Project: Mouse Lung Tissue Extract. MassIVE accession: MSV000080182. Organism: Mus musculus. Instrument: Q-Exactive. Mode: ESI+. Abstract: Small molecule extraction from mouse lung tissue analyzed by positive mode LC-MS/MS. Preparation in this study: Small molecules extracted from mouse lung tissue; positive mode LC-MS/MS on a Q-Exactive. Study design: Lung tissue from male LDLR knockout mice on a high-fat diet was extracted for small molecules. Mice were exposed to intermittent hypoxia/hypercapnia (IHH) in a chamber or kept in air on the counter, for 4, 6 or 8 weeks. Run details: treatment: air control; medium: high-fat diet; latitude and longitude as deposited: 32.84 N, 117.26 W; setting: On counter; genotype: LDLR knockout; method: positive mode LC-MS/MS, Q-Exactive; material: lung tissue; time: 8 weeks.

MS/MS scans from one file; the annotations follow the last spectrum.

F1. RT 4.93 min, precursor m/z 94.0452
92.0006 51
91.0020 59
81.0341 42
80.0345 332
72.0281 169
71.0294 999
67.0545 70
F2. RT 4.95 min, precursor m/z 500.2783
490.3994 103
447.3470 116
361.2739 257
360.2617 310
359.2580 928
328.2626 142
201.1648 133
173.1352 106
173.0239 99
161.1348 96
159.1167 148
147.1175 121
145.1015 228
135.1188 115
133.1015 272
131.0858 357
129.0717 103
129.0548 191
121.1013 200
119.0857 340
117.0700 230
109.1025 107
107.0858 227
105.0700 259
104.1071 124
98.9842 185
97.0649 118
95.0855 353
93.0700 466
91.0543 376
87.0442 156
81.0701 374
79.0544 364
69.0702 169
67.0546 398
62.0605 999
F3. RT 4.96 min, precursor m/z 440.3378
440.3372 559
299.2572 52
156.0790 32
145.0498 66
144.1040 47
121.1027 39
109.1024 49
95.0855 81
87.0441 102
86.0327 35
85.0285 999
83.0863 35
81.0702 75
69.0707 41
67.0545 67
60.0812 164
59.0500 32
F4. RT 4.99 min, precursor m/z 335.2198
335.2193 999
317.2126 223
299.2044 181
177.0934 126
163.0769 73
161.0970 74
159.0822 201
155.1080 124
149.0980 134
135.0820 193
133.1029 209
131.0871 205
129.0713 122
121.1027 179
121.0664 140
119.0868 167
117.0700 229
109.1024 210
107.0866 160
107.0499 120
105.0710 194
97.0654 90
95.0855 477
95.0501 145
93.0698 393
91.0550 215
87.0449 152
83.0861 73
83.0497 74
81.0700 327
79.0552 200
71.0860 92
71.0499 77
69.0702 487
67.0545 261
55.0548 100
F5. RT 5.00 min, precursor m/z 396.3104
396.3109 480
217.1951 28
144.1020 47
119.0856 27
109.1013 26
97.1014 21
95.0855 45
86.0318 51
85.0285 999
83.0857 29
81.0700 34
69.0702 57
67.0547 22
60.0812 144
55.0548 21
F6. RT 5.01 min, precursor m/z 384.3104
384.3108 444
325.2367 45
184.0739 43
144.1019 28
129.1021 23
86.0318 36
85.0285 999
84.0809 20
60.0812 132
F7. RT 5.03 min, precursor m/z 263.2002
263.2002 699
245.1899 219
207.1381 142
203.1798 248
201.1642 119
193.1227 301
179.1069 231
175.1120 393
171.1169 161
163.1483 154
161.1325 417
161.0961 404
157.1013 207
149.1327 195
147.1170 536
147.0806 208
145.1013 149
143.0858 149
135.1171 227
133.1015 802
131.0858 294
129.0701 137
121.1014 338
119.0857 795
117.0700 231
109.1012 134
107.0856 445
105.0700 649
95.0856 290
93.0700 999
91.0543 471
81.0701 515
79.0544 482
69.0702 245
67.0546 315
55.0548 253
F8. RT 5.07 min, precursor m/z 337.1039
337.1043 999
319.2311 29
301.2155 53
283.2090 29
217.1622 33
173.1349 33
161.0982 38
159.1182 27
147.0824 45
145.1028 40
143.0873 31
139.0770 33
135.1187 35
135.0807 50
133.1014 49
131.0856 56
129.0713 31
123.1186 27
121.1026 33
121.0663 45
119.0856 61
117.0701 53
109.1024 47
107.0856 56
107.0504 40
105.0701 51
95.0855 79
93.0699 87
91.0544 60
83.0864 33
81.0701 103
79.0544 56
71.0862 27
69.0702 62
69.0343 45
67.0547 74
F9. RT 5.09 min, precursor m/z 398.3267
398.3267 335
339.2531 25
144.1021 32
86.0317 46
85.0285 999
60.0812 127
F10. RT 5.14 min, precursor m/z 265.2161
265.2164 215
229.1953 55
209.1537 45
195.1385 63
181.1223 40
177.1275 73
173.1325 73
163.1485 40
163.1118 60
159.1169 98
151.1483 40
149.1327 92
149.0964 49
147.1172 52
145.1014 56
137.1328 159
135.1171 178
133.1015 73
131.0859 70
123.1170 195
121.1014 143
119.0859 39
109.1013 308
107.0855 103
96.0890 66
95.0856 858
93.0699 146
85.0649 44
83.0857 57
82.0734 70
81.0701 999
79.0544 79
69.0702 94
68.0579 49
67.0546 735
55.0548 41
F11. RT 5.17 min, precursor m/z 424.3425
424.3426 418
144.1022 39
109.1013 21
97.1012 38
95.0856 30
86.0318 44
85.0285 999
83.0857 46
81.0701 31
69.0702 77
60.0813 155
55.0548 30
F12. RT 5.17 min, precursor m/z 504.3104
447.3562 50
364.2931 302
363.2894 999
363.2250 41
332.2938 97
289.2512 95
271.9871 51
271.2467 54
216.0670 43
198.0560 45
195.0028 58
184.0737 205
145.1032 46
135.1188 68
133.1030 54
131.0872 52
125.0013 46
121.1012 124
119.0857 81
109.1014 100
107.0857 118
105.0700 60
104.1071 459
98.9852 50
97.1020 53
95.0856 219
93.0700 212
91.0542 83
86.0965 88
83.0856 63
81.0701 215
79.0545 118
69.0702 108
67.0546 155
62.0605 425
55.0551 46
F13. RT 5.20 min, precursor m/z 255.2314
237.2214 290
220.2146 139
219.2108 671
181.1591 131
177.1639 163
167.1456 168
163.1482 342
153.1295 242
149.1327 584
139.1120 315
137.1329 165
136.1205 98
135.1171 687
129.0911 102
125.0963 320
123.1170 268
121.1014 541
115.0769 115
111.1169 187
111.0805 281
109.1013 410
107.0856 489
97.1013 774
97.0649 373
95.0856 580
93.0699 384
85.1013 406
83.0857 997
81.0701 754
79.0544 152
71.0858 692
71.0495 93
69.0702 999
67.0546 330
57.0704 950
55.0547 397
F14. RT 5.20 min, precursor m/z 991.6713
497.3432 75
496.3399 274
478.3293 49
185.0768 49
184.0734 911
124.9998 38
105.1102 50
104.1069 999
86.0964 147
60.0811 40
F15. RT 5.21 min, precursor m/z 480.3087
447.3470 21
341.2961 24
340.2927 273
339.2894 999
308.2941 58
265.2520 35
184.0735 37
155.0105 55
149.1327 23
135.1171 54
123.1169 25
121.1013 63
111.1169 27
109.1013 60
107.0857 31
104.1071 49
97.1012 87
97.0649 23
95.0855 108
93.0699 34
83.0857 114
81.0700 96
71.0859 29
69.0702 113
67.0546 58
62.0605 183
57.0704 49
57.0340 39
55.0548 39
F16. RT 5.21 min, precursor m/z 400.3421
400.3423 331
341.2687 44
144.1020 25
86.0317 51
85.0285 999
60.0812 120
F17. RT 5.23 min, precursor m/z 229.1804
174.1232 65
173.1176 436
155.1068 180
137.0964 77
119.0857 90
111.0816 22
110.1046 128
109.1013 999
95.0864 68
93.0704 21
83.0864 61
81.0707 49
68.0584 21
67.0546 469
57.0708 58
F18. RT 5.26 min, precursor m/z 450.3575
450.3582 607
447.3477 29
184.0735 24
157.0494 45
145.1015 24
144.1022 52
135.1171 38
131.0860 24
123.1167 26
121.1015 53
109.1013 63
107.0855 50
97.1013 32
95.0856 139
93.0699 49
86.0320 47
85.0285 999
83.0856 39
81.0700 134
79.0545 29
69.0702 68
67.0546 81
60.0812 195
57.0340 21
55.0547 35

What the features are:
F1 (94.0452): No confident match or formula.
F2 (500.2783): LPE 20:5, C25H42NO7P, [M+H]+; lysophosphatidylethanolamine by its class-specific fragments. The chain is known only by its carbons and double bonds.
Peak formulas, by exact mass: m/z 62.0605 C2H8NO+ | m/z 67.0546 C5H7+ | m/z 69.0702 C5H9+ | m/z 79.0544 C6H7+ | m/z 81.0701 C6H9+ | m/z 87.0442 C4H7O2+ | m/z 91.0543 C7H7+ | m/z 93.0700 C7H9+ | m/z 95.0855 C7H11+ | m/z 97.0649 C6H9O+ | m/z 98.9842 H4O4P+ | m/z 105.0700 C8H9+ | m/z 107.0858 C8H11+ | m/z 117.0700 C9H9+ | m/z 119.0857 C9H11+ | m/z 121.1013 C9H13+ | m/z 129.0548 C6H9O3+ | m/z 131.0858 C10H11+ | m/z 133.1015 C10H13+ | m/z 145.1015 C11H13+ | m/z 147.1175 C11H15+ | m/z 159.1167 C12H15+ | m/z 201.1648 C15H21+ | m/z 328.2626 C22H34NO+ | m/z 359.2580 C23H35O3+ | m/z 361.2739 C23H37O3+
F3 (440.3378): CAR 18:2;O, C25H45NO5, [M+H]+; acylcarnitine by its class-specific fragments.
Peak formulas, by exact mass: m/z 60.0812 C3H10N+ | m/z 67.0545 C5H7+ | m/z 69.0707 C5H9+ | m/z 81.0702 C6H9+ | m/z 85.0285 C4H5O2+ | m/z 87.0441 C4H7O2+ | m/z 95.0855 C7H11+ | m/z 109.1024 C8H13+ | m/z 145.0498 C6H9O4+ | m/z 299.2572 C18H35O3+ | m/z 440.3372 precursor
F4 (335.2198): Ion formula C20H31O4+; adduct and structure open.
Peak formulas, by exact mass: m/z 55.0548 C4H7+ | m/z 67.0545 C5H7+ | m/z 69.0702 C5H9+ | m/z 71.0499 C4H7O+ | m/z 71.0860 C5H11+ | m/z 79.0552 C6H7+ | m/z 81.0700 C6H9+ | m/z 83.0497 C5H7O+ | m/z 83.0861 C6H11+ | m/z 87.0449 C4H7O2+ | m/z 91.0550 C7H7+ | m/z 93.0698 C7H9+ | m/z 95.0501 C6H7O+ | m/z 95.0855 C7H11+ | m/z 97.0654 C6H9O+ | m/z 105.0710 C8H9+ | m/z 107.0499 C7H7O+ | m/z 107.0866 C8H11+ | m/z 109.1024 C8H13+ | m/z 117.0700 C9H9+ | m/z 119.0868 C9H11+ | m/z 161.0970 C11H13O+ | m/z 317.2126 C20H29O3+ (loss of H2O) | m/z 335.2193 precursor
F5 (396.3104): Ion formula C23H42NO4+; adduct and structure open.
Peak formulas, by exact mass: m/z 60.0812 C3H10N+ | m/z 69.0702 C5H9+ | m/z 85.0285 C4H5O2+ | m/z 95.0855 C7H11+ | m/z 144.1020 C7H14NO2+ | m/z 396.3109 precursor
F6 (384.3104): [M+H]+ of CAR 15:1, C22H41NO4 (rule-based lipid annotation).
Peak formulas, by exact mass: m/z 60.0812 C3H10N+ | m/z 85.0285 C4H5O2+ | m/z 325.2367 C19H33O4+ (loss of C3H9N) | m/z 384.3108 precursor
F7 (263.2002): Ion formula C17H27O2+; adduct and structure open.
Peak formulas, by exact mass: m/z 55.0548 C4H7+ | m/z 67.0546 C5H7+ | m/z 69.0702 C5H9+ | m/z 79.0544 C6H7+ | m/z 81.0701 C6H9+ | m/z 91.0543 C7H7+ | m/z 93.0700 C7H9+ | m/z 95.0856 C7H11+ | m/z 105.0700 C8H9+ | m/z 107.0856 C8H11+ | m/z 109.1012 C8H13+ | m/z 117.0700 C9H9+ | m/z 119.0857 C9H11+ | m/z 121.1014 C9H13+ | m/z 129.0701 C10H9+ | m/z 131.0858 C10H11+ | m/z 133.1015 C10H13+ | m/z 135.1171 C10H15+ | m/z 143.0858 C11H11+ | m/z 145.1013 C11H13+ | m/z 147.0806 C10H11O+ | m/z 147.1170 C11H15+ | m/z 149.1327 C11H17+ | m/z 161.0961 C11H13O+ | m/z 161.1325 C12H17+ | m/z 163.1483 C12H19+ | m/z 175.1120 C12H15O+ (loss of C5H12O) | m/z 179.1069 C11H15O2+ (loss of C6H12) | m/z 193.1227 C12H17O2+ (loss of C5H10) | m/z 201.1642 C15H21+ (loss of C2H6O2) | m/z 203.1798 C15H23+ (loss of C2H4O2) | m/z 207.1381 C13H19O2+ (loss of C4H8) | m/z 245.1899 C17H25O+ (loss of H2O) | m/z 263.2002 precursor
F8 (337.1039): Ion formula probably C15H22KO6+.
Peak formulas, by exact mass: m/z 67.0547 C5H7+ | m/z 69.0343 C4H5O+ | m/z 69.0702 C5H9+ | m/z 71.0862 C5H11+ | m/z 79.0544 C6H7+ | m/z 81.0701 C6H9+ | m/z 83.0864 C6H11+ | m/z 91.0544 C7H7+ | m/z 93.0699 C7H9+ | m/z 95.0855 C7H11+ | m/z 105.0701 C8H9+ | m/z 107.0856 C8H11+ | m/z 109.1024 C8H13+ | m/z 117.0701 C9H9+ | m/z 119.0856 C9H11+ | m/z 131.0856 C10H11+ | m/z 133.1014 C10H13+ | m/z 135.0807 C9H11O+ | m/z 337.1043 precursor
F9 (398.3267): Ion formula C23H44NO4+; adduct and structure open.
Peak formulas, by exact mass: m/z 60.0812 C3H10N+ | m/z 85.0285 C4H5O2+ | m/z 398.3267 precursor
F10 (265.2161): Ion formula C17H29O2+; adduct and structure open.
Peak formulas, by exact mass: m/z 55.0548 C4H7+ | m/z 67.0546 C5H7+ | m/z 69.0702 C5H9+ | m/z 79.0544 C6H7+ | m/z 81.0701 C6H9+ | m/z 83.0857 C6H11+ | m/z 85.0649 C5H9O+ | m/z 93.0699 C7H9+ | m/z 95.0856 C7H11+ | m/z 107.0855 C8H11+ | m/z 109.1013 C8H13+ | m/z 121.1014 C9H13+ | m/z 123.1170 C9H15+ | m/z 131.0859 C10H11+ | m/z 133.1015 C10H13+ | m/z 135.1171 C10H15+ | m/z 137.1328 C10H17+ | m/z 145.1014 C11H13+ | m/z 147.1172 C11H15+ | m/z 149.0964 C10H13O+ | m/z 149.1327 C11H17+ | m/z 151.1483 C11H19+ | m/z 163.1118 C11H15O+ | m/z 177.1275 C12H17O+ (loss of C5H12O) | m/z 195.1385 C12H19O2+ (loss of C5H10) | m/z 209.1537 C13H21O2+ (loss of C4H8) | m/z 229.1953 C17H25+ (loss of 2 H2O) | m/z 265.2164 precursor
F11 (424.3425): Ion formula C25H46NO4+; adduct and structure open. Class: Fatty Acyls.
Peak formulas, by exact mass: m/z 60.0813 C3H10N+ | m/z 69.0702 C5H9+ | m/z 83.0857 C6H11+ | m/z 85.0285 C4H5O2+ | m/z 424.3426 precursor
F12 (504.3104): Ion formula C25H47NO7P+; adduct and structure open. Class: Glycerophospholipids.
Peak formulas, by exact mass: m/z 55.0551 C4H7+ | m/z 62.0605 C2H8NO+ | m/z 67.0546 C5H7+ | m/z 69.0702 C5H9+ | m/z 79.0545 C6H7+ | m/z 81.0701 C6H9+ | m/z 83.0856 C6H11+ | m/z 86.0965 C5H12N+ | m/z 91.0542 C7H7+ | m/z 93.0700 C7H9+ | m/z 95.0856 C7H11+ | m/z 97.1020 C7H13+ | m/z 98.9852 H4O4P+ | m/z 104.1071 C5H14NO+ | m/z 105.0700 C8H9+ | m/z 107.0857 C8H11+ | m/z 109.1014 C8H13+ | m/z 119.0857 C9H11+ | m/z 121.1012 C9H13+ | m/z 184.0737 C5H15NO4P+ | m/z 198.0560 C12H8NO2+ | m/z 216.0670 C12H10NO3+ | m/z 289.2512 C20H33O+ | m/z 332.2938 C22H38NO+ | m/z 363.2894 C23H39O3+
F13 (255.2314): Ion formula C16H31O2+; adduct and structure open.
Peak formulas, by exact mass: m/z 55.0547 C4H7+ | m/z 57.0704 C4H9+ | m/z 67.0546 C5H7+ | m/z 69.0702 C5H9+ | m/z 71.0495 C4H7O+ | m/z 71.0858 C5H11+ | m/z 79.0544 C6H7+ | m/z 81.0701 C6H9+ | m/z 83.0857 C6H11+ | m/z 85.1013 C6H13+ | m/z 93.0699 C7H9+ | m/z 95.0856 C7H11+ | m/z 97.0649 C6H9O+ | m/z 97.1013 C7H13+ | m/z 107.0856 C8H11+ | m/z 109.1013 C8H13+ | m/z 111.0805 C7H11O+ | m/z 111.1169 C8H15+ | m/z 121.1014 C9H13+ | m/z 123.1170 C9H15+ | m/z 125.0963 C8H13O+ | m/z 129.0911 C7H13O2+ | m/z 135.1171 C10H15+ | m/z 137.1329 C10H17+ | m/z 139.1120 C9H15O+ | m/z 177.1639 C13H21+ (loss of C3H10O2) | m/z 181.1591 C12H21O+ (loss of C4H10O) | m/z 219.2108 C16H27+ (loss of 2 H2O) | m/z 237.2214 C16H29O+ (loss of H2O)
F14 (991.6713): Ion formula C48H101N2O14P2+; adduct and structure open.
Peak formulas, by exact mass: m/z 60.0811 C3H10N+ | m/z 86.0964 C5H12N+ | m/z 104.1069 C5H14NO+ | m/z 184.0734 C5H15NO4P+
F15 (480.3087): Fragments are those of a lysophosphatidylethanolamine. Mass fits LPE 18:1, C23H46NO7P, as [M+H]+. Double-bond position and branching are not determined.
Peak formulas, by exact mass: m/z 57.0704 C4H9+ | m/z 62.0605 C2H8NO+ | m/z 67.0546 C5H7+ | m/z 69.0702 C5H9+ | m/z 81.0700 C6H9+ | m/z 83.0857 C6H11+ | m/z 95.0855 C7H11+ | m/z 97.1012 C7H13+ | m/z 109.1013 C8H13+ | m/z 121.1013 C9H13+ | m/z 135.1171 C10H15+ | m/z 155.0105 C3H8O5P+ | m/z 308.2941 C20H38NO+ | m/z 339.2894 C21H39O3+
F16 (400.3421): Ion formula C23H46NO4+; adduct and structure open.
Peak formulas, by exact mass: m/z 60.0812 C3H10N+ | m/z 85.0285 C4H5O2+ | m/z 341.2687 C20H37O4+ (loss of C3H9N) | m/z 400.3423 precursor
F17 (229.1804): C13H25O3+; most likely C13H24O3 as [M+H]+. No structure assigned.
Peak formulas, by exact mass: m/z 57.0708 C4H9+ | m/z 67.0546 C5H7+ | m/z 81.0707 C6H9+ | m/z 83.0864 C6H11+ | m/z 95.0864 C7H11+ | m/z 109.1013 C8H13+ | m/z 119.0857 C9H11+ | m/z 155.1068 C9H15O2+ (loss of C4H10O) | m/z 173.1176 C9H17O3+ (loss of C4H8)
Possible structures for C13H24O3 [M+H]+ (probability): butyl 8-oxononanoate, CCCCOC(=O)CCCCCCC(C)=O: 11% | 5-(butoxymethyl)-3-butyloxolan-2-one, CCCCOCC1CC(CCCC)C(=O)O1: 3% | none of these: 86%
F18 (450.3575): Ion formula C27H48NO4+; adduct and structure open. Class: Fatty Acyls.
Peak formulas, by exact mass: m/z 60.0812 C3H10N+ | m/z 67.0546 C5H7+ | m/z 69.0702 C5H9+ | m/z 81.0700 C6H9+ | m/z 85.0285 C4H5O2+ | m/z 93.0699 C7H9+ | m/z 95.0856 C7H11+ | m/z 107.0855 C8H11+ | m/z 109.1013 C8H13+ | m/z 121.1015 C9H13+ | m/z 144.1022 C7H14NO2+ | m/z 157.0494 C7H9O4+ | m/z 450.3582 precursor
